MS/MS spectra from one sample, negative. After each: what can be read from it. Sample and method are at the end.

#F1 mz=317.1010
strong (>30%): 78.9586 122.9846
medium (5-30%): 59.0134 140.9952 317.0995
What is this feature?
Tentative composition C10H22O9P-. Class: Organic phosphoric acids and derivatives. Eluted at 5.5 min. CE 35.
Peak assignments: 59.0134: C2H3O2- | 78.9586: O3P- | 122.9846: C2H4O4P- | 140.9952: C2H6O5P- | 317.0995: C10H22O9P- precursor

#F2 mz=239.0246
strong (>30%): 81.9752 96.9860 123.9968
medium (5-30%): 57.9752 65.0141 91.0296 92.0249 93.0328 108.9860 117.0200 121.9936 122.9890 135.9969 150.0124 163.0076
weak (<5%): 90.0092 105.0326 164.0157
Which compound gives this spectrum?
Composition C8H7N4O3S-; not identified further. Eluted at 5.4 min. CE 35.
Peak assignments: 57.9752: CNS- | 65.0141: C3HN2- | 81.9752: C3NS- | 90.0092: C4N3- | 91.0296: C5H3N2- | 92.0249: C4H2N3- | 96.9860: C3HN2S- | 108.9860: C4HN2S- | 123.9968: C4H2N3S- | 150.0124: C6H4N3S-

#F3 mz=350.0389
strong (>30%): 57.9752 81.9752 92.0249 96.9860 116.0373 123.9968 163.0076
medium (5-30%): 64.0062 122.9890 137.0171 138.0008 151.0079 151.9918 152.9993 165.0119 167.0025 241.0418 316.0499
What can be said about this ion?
C13H12N5O3S2-; most likely C13H13N5O3S2 as [M-H]-. No structure assigned. Eluted at 5.4 min. CE 35.
Peak assignments: 57.9752: CNS- | 64.0062: C3N2-• | 81.9752: C3NS- | 92.0249: C4H2N3- | 96.9860: C3HN2S- | 116.0373: C7H4N2-• | 122.9890: C4HN3S-• | 123.9968: C4H2N3S- | 137.0171: C6H5N2S- | 138.0008: C6H4NOS- | 151.0079: C5H3N4S- | 152.9993: C5H3N3OS-• | 165.0119: C7H5N2OS- | 167.0025: C5H3N4OS- | 241.0418: C11H7N5S-• | 316.0499: C13H10N5O3S-

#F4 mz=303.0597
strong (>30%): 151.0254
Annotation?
Composition C10H7N8O4-; not identified further. Eluted at 1.7 min. CE 35.
Peak assignments: 151.0254: C5H3N4O2-

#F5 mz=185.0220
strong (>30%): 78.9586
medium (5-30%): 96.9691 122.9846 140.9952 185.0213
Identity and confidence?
C4H10O6P-; most likely C4H11O6P as [M-H]-. No structure assigned. Eluted at 1.3 min. CE 35.
Peak assignments: 78.9586: O3P- | 96.9691: H2O4P- | 122.9846: C2H4O4P- | 140.9952: C2H6O5P- | 185.0213: C4H10O6P- precursor

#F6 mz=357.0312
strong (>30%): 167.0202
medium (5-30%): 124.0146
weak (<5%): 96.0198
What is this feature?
Composition C10H6N8NaO6-; not identified further. Another ion of the same compound would help confirm this. Eluted at 1.5 min. CE 35.
Peak assignments: 96.0198: C3H2N3O- | 124.0146: C4H2N3O2- | 167.0202: C5H3N4O3-

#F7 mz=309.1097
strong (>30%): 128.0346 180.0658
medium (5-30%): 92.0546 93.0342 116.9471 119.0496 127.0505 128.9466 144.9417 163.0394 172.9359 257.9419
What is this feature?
Level 3: C14H18N2O6 | [M-H]- | Glutamyltyrosine or isomer | NC(CCC(O)=NC(Cc1ccc(O)cc1)C(=O)O)C(=O)O. Eluted at 5.3 min. CE 35.
Peak assignments: 93.0342: C6H5O- | 119.0496: C8H7O- | 127.0505: C5H7N2O2- | 128.0346: C5H6NO3- | 163.0394: C9H7O3- | 180.0658: C9H10NO3-

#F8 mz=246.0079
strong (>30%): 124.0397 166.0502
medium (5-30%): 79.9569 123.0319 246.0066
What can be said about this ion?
C8H8NO6S-; most likely C8H9NO6S as [M-H]-. No structure assigned. Class: Organic sulfuric acids and derivatives. Eluted at 5.0 min. CE 35.
Peak assignments: 123.0319: C6H5NO2-• | 124.0397: C6H6NO2- | 166.0502: C8H8NO3- | 246.0066: C8H8NO6S- precursor

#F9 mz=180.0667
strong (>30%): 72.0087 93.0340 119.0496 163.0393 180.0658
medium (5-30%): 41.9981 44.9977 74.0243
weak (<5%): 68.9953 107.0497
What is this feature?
[M-H]-, C9H11NO3, NC(Cc1ccc(O)cc1)C(=O)O, Tyrosine [level 2]. Eluted at 1.7 min. CE 35.
Peak assignments: 72.0087: C2H2NO2- | 74.0243: C2H4NO2- glycinate | 93.0340: C6H5O- | 119.0496: C8H7O- | 163.0393: C9H7O3- | 180.0658: C9H10NO3- precursor

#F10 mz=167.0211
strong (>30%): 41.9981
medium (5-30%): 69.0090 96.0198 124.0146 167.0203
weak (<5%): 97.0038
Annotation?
[M-H]- of Uric acid (C5H4N4O3); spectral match. Oc1nc(O)c2nc(O)[nH]c2n1. (Imidazopyrimidines) Possibly an in-source product of F6. Eluted at 1.5 min. CE 35.
Peak assignments: 41.9981: CNO- | 69.0090: C2HN2O- | 96.0198: C3H2N3O- | 97.0038: C3HN2O2- | 124.0146: C4H2N3O2- | 167.0203: C5H3N4O3- precursor

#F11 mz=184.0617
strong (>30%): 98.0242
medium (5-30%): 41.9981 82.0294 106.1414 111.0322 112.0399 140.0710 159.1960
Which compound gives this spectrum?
C8H10NO4-; most likely C8H11NO4 as [M-H]-. No structure assigned. Eluted at 5.4 min. CE 35.
Ranked candidates for C8H11NO4 [M-H]-: 2-(2,5-dioxopyrrolidin-1-yl)butanoic acid, CCC(C(=O)O)N1C(=O)CCC1=O, p=0.41 | none of these, p=0.59
Peak assignments: 41.9981: CNO- | 82.0294: C4H4NO- | 98.0242: C4H4NO2- | 112.0399: C5H6NO2- | 140.0710: C7H10NO2-

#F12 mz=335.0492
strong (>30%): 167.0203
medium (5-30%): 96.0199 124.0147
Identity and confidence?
Composition C10H7N8O6-; not identified further. Eluted at 1.5 min. CE 35.
Peak assignments: 96.0199: C3H2N3O- | 124.0147: C4H2N3O2- | 167.0203: C5H3N4O3-

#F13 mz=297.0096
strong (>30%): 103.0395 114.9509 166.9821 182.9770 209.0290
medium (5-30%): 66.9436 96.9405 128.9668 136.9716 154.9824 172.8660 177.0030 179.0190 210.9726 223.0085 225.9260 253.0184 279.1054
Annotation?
Level 4: C8H10O12 | [M-H]-. Eluted at 2.6 min. CE 35.
Peak assignments: 103.0395: C4H7O3- | 136.9716: C2HO7- | 154.9824: C2H3O8- | 166.9821: C3H3O8- | 177.0030: C5H5O7- | 179.0190: C5H7O7- | 182.9770: C3H3O9- | 209.0290: C6H9O8- | 210.9726: C4H3O10- | 223.0085: C6H7O9- | 253.0184: C7H9O10-

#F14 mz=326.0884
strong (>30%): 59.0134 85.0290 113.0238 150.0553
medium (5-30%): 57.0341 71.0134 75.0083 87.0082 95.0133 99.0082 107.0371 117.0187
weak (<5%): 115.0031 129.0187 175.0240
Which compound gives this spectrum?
C14H17NO8, seen as [M-H]-. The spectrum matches Acetaminophen glucuronide, CC(=O)Nc1ccc(OC2OC(C(=O)O)C(O)C(O)C2O)cc1 (MSI level 2). Regioisomers cannot be ruled out by MS2. Eluted at 3.7 min. CE 35.
Peak assignments: 57.0341: C3H5O- | 59.0134: C2H3O2- | 71.0134: C3H3O2- | 75.0083: C2H3O3- | 85.0290: C4H5O2- | 87.0082: C3H3O3- | 95.0133: C5H3O2- | 99.0082: C4H3O3- | 107.0371: C6H5NO-• | 113.0238: C5H5O3- | 115.0031: C4H3O4- | 117.0187: C4H5O4- | 129.0187: C5H5O4- | 150.0553: C8H8NO2- | 175.0240: C6H7O6-

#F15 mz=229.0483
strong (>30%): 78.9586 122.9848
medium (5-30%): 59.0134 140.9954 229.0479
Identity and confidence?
C6H14O7P-; most likely C6H15O7P as [M-H]-. No structure assigned. Class: Organic phosphoric acids and derivatives. Eluted at 1.6 min. CE 35.
Ranked candidates for C6H15O7P [M-H]-: 2-[2-(2-hydroxyethoxy)ethoxy]ethyl dihydrogen phosphate, O=P(O)(O)OCCOCCOCCO, p=0.20 | none of these, p=0.80
Peak assignments: 59.0134: C2H3O2- | 78.9586: O3P- | 122.9848: C2H4O4P- | 140.9954: C2H6O5P- | 229.0479: C6H14O7P- precursor

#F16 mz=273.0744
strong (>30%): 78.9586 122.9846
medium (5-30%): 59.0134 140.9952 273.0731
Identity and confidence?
Composition C8H18O8P-; not identified further. Eluted at 2.9 min. CE 35.
Peak assignments: 59.0134: C2H3O2- | 78.9586: O3P- | 122.9846: C2H4O4P- | 140.9952: C2H6O5P- | 273.0731: C8H18O8P- precursor

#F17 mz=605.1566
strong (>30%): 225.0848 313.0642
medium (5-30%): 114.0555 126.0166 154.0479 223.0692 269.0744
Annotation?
Composition C20H30N4NaO16-; not identified further. Another ion of the same compound would help confirm this. Eluted at 1.2 min. CE 35.
Peak assignments: 114.0555: C5H8NO2- | 126.0166: C3H5NNaO3- | 154.0479: C5H9NNaO3- | 223.0692: C8H12N2NaO4- | 225.0848: C8H14N2NaO4- | 269.0744: C9H14N2NaO6- | 313.0642: C10H14N2NaO8-

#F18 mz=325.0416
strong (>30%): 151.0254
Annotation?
Composition C10H6N8NaO4-; not identified further. Another ion of the same compound would help confirm this. Eluted at 1.7 min. CE 35.
Peak assignments: 151.0254: C5H3N4O2-

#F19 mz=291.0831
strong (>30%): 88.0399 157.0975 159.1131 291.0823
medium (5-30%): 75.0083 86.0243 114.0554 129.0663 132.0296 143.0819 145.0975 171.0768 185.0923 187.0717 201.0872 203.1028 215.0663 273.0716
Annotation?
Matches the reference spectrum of EDTA. Formula C10H16N2O8, ion [M-H]-, structure O=C(O)CN(CCN(CC(=O)O)CC(=O)O)CC(=O)O. Eluted at 1.3 min. CE 35.
Peak assignments: 75.0083: C2H3O3- | 86.0243: C3H4NO2- | 88.0399: C3H6NO2- | 114.0554: C5H8NO2- | 129.0663: C5H9N2O2- | 132.0296: C4H6NO4- | 143.0819: C6H11N2O2- | 145.0975: C6H13N2O2- | 157.0975: C7H13N2O2- | 159.1131: C7H15N2O2- | 171.0768: C7H11N2O3- | 185.0923: C8H13N2O3- | 187.0717: C7H11N2O4- | 201.0872: C8H13N2O4- | 203.1028: C8H15N2O4- | 215.0663: C8H11N2O5- | 273.0716: C10H13N2O7- | 291.0823: C10H15N2O8- precursor

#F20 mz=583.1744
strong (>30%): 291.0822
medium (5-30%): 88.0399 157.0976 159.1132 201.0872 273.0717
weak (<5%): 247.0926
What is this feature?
Composition C20H31N4O16-; not identified further. Class: Carboxylic acids and derivatives. Eluted at 1.2 min. CE 35.
Peak assignments: 88.0399: C3H6NO2- | 157.0976: C7H13N2O2- | 159.1132: C7H15N2O2- | 201.0872: C8H13N2O4- | 247.0926: C9H15N2O6- | 273.0717: C10H13N2O7- | 291.0822: C10H15N2O8-

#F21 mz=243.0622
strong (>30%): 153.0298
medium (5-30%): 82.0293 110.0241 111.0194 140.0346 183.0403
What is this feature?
Neutral formula C9H12N2O6 ([M-H]-); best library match Pseudouridine, SMILES OCC1OC(c2cnc(O)nc2O)C(O)C1O. Belongs to Nucleosides, nucleotides, and analogues / Nucleoside and nucleotide analogues. Eluted at 1.4 min. CE 35.
Peak assignments: 82.0293: C4H4NO- | 110.0241: C5H4NO2- | 111.0194: C4H3N2O2- | 140.0346: C6H6NO3- | 153.0298: C6H5N2O3- | 183.0403: C7H7N2O4-

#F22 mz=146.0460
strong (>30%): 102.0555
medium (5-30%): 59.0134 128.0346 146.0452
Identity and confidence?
[M-H]-, C5H9NO4, NC(CCC(=O)O)C(=O)O, glutamic acid [level 2]. Belongs to Organic acids and derivatives > Carboxylic acids and derivatives. Eluted at 1.1 min. CE 35.
Peak assignments: 102.0555: C4H8NO2- | 128.0346: C5H6NO3- | 146.0452: C5H8NO4- precursor

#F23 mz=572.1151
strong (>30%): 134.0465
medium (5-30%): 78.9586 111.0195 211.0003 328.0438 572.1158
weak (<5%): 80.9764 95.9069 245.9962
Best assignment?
C19H23N7O12P-; most likely C19H24N7O12P as [M-H]-. No structure assigned. Eluted at 5.3 min. CE 35.
Ranked candidates for C19H24N7O12P [M-H]-: Nc1ncnc2c1ncn2C1OC(CO)C(OP(=O)(O)OCC2OC(n3ccc(=O)[nH]c3=O)C(O)C2O)C1O, p=0.48 | Uridylyladenosine, Nc1ncnc2c1ncn2C1OC(COP(=O)(O)OC2C(CO)OC(n3ccc(=O)[nH]c3=O)C2O)C(O)C1O, p=0.15 | Nc1ncnc2c1ncn2C1OC(CO)C(O)C1OP(=O)(O)OCC1OC(n2ccc(=O)[nH]c2=O)C(O)C1O, p=0.07 | Nc1ncnc2c1ncn2C1OC(COP(=O)(O)OC2C(O)C(CO)OC2n2ccc(O)nc2=O)C(O)C1O, p=0.05 | none of these, p=0.25
Peak assignments: 78.9586: O3P- | 111.0195: C4H3N2O2- | 134.0465: C5H4N5- | 211.0003: C5H8O7P- | 572.1158: C19H23N7O12P- precursor

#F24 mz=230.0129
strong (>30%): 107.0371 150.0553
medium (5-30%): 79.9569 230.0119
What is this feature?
Composition C8H8NO5S-; not identified further. Eluted at 5.5 min. CE 35.
Peak assignments: 107.0371: C6H5NO-• | 150.0553: C8H8NO2- | 230.0119: C8H8NO5S- precursor

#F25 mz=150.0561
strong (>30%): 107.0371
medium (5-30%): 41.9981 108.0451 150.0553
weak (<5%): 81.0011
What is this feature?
Composition C8H8NO2-; not identified further. Eluted at 5.5 min. CE 35.
Peak assignments: 41.9981: CNO- | 107.0371: C6H5NO-• | 108.0451: C6H6NO- | 150.0553: C8H8NO2- precursor

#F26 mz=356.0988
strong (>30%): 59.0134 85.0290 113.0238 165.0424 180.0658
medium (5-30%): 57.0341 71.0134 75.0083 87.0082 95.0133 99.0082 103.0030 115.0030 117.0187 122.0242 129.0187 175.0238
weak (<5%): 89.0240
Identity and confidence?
C15H18NO9-; most likely C15H19NO9 as [M-H]-. No structure assigned. Class: Organooxygen compounds. Eluted at 5.6 min. CE 35.
Ranked candidates for C15H19NO9 [M-H]-: 2-methoxyacetaminophen glucuronide, COc1cc(OC2OC(C(=O)O)C(O)C(O)C2O)ccc1NC(C)=O, p=0.07 | COc1cc(NC(C)=O)ccc1OC1OC(C(=O)O)C(O)C(O)C1O, p=0.04 | none of these, p=0.89
Peak assignments: 57.0341: C3H5O- | 59.0134: C2H3O2- | 71.0134: C3H3O2- | 75.0083: C2H3O3- | 85.0290: C4H5O2- | 87.0082: C3H3O3- | 89.0240: C3H5O3- | 95.0133: C5H3O2- | 99.0082: C4H3O3- | 103.0030: C3H3O4- | 113.0238: C5H5O3- | 115.0030: C4H3O4- | 117.0187: C4H5O4- | 122.0242: C6H4NO2- | 129.0187: C5H5O4- | 165.0424: C8H7NO3-• | 175.0238: C6H7O6- | 180.0658: C9H10NO3-

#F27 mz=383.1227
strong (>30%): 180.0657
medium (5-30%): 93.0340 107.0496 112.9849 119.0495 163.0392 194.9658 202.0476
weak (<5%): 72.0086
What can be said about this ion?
Level 3: C9H11NO3 | [2M+Na-2H]- | Tyrosine or isomer | NC(Cc1ccc(O)cc1)C(=O)O. Eluted at 1.7 min. CE 35.
Peak assignments: 72.0086: C2H2NO2- | 93.0340: C6H5O- | 119.0495: C8H7O- | 163.0392: C9H7O3- | 180.0657: C9H10NO3- | 202.0476: C9H9NNaO3-

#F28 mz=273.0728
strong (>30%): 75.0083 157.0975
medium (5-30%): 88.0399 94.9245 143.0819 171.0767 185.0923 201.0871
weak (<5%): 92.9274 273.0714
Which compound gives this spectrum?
Composition C10H13N2O7-; not identified further. Class: Carboxylic acids and derivatives. Eluted at 1.2 min. CE 35.
Peak assignments: 75.0083: C2H3O3- | 88.0399: C3H6NO2- | 143.0819: C6H11N2O2- | 157.0975: C7H13N2O2- | 171.0767: C7H11N2O3- | 185.0923: C8H13N2O3- | 201.0871: C8H13N2O4- | 273.0714: C10H13N2O7- precursor

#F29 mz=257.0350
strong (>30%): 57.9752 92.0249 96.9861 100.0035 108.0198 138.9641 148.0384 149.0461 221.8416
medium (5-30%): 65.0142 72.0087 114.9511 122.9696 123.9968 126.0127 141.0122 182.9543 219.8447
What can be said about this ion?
C8H9N4O4S-; most likely C8H10N4O4S as [M-H]-. No structure assigned. Class: Carboxylic acids and derivatives. Eluted at 2.6 min. CE 35.
Ranked candidates for C8H10N4O4S [M-H]-: CON=C(C(=O)NCC(=O)O)c1csc(N)n1 (in silico), p=0.16 | none of these, p=0.84
Peak assignments: 57.9752: CNS- | 65.0142: C3HN2- | 72.0087: C2H2NO2- | 92.0249: C4H2N3- | 96.9861: C3HN2S- | 100.0035: C3H2NO3- | 108.0198: C4H2N3O- | 123.9968: C4H2N3S- | 126.0127: C4H4N3S- | 141.0122: C5H5N2OS- | 148.0384: C6H4N4O-• | 149.0461: C6H5N4O-

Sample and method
Organism or sample type: Homo sapiens
Acquired on: Thermo Orbitrap Fusion Lumos Tribrid
Time: day 28 after CAR T infusion
Material: bone marrow serum
Method: reversed-phase negative
Treatment: CD19 CAR T cell therapy
Clinical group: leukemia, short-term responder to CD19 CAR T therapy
Sample: outcome: Short term responders
Data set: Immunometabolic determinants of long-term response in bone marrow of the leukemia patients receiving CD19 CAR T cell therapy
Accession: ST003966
